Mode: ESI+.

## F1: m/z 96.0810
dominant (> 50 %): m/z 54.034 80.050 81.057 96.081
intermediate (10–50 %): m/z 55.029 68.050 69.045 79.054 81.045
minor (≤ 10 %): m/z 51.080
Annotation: C6H10N+; most likely C6H9N as [M+H]+. No structure assigned. (p = 1.00). Retention 834 s.
Assigned peaks: 54.034 C3H4N+; 68.050 C4H6N+; 79.054 C6H7+; 80.050 C5H6N+; 96.081 C6H10N+ precursor
Structure candidates for C6H9N [M+H]+, most likely first: 2,5-Dimethyl-1H-pyrrole, Cc1ccc(C)[nH]1, p=0.14; 2,4-dimethyl-1H-pyrrole, Cc1c[nH]c(C)c1, p=0.04; something else, p=0.82

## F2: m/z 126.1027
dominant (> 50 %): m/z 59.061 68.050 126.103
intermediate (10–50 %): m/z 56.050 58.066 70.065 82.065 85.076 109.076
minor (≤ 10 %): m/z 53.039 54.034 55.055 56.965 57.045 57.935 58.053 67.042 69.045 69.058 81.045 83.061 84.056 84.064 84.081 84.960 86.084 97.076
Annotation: The ion is C6H12N3+. (p = 1.00). Retention 834 s.
Assigned peaks: 53.039 C4H5+; 54.034 C3H4N+; 55.055 C4H7+; 56.050 C3H6N+; 58.066 C3H8N+; 59.061 C2H7N2+; 68.050 C4H6N+; 70.065 C4H8N+; 81.045 C4H5N2+; 82.065 C5H8N+; 83.061 C4H7N2+; 84.056 C3H6N3+; 84.081 C5H10N+; 85.076 C4H9N2+; 97.076 C5H9N2+; 109.076 C6H9N2+; 126.103 C6H12N3+ precursor

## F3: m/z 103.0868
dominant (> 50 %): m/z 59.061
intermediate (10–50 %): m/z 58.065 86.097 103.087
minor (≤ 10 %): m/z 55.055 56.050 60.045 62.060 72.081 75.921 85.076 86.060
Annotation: C4H11N2O+; most likely C4H10N2O as [M+H]+. No structure assigned. (p = 0.91). Retention 838 s.
Assigned peaks: 56.050 C3H6N+; 58.065 C3H8N+; 59.061 C2H7N2+; 60.045 C2H6NO+; 62.060 C2H8NO+; 86.060 C4H8NO+; 103.087 C4H11N2O+ precursor
Structure candidates for C4H10N2O [M+H]+, most likely first: 1,4,5-oxadiazepane, C1COCCNN1, p=0.04; 2-methyl-1,3,4-oxadiazinane, CC1NNCCO1, p=0.04; 2,5-dimethyl-1,3,4-oxadiazolidine, CC1NNC(C)O1, p=0.04; something else, p=0.88

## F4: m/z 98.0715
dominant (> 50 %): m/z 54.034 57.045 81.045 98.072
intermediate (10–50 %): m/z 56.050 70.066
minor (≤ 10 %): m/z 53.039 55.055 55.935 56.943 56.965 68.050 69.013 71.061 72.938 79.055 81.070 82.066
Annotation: The ion is C4H8N3+. (p = 1.00). Retention 846 s.
Assigned peaks: 54.034 C3H4N+; 56.050 C3H6N+; 57.045 C2H5N2+; 71.061 C3H7N2+; 81.045 C4H5N2+; 98.072 C4H8N3+ precursor

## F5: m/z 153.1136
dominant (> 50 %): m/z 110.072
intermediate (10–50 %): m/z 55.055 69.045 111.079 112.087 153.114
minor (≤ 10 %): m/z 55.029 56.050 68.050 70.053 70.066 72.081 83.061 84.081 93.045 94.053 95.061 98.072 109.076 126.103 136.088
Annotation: The ion is C7H13N4+. Class: Azoles. (p = 1.00). Retention 846 s.
Assigned peaks: 55.055 C4H7+; 56.050 C3H6N+; 68.050 C4H6N+; 69.045 C3H5N2+; 70.066 C4H8N+; 72.081 C4H10N+; 83.061 C4H7N2+; 93.045 C5H5N2+; 98.072 C4H8N3+; 110.072 C5H8N3+; 112.087 C5H10N3+; 126.103 C6H12N3+; 153.114 C7H13N4+ precursor

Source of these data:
MS platform: Orbitrap Fusion Lumos
Preparation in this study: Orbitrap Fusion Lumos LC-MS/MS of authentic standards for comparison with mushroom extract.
Study design: Aryl hydrocarbon receptor modulators were sought in white button mushrooms.
Run details: material: 2,2-dithiobis(benzothiazole); run type: standard
Study: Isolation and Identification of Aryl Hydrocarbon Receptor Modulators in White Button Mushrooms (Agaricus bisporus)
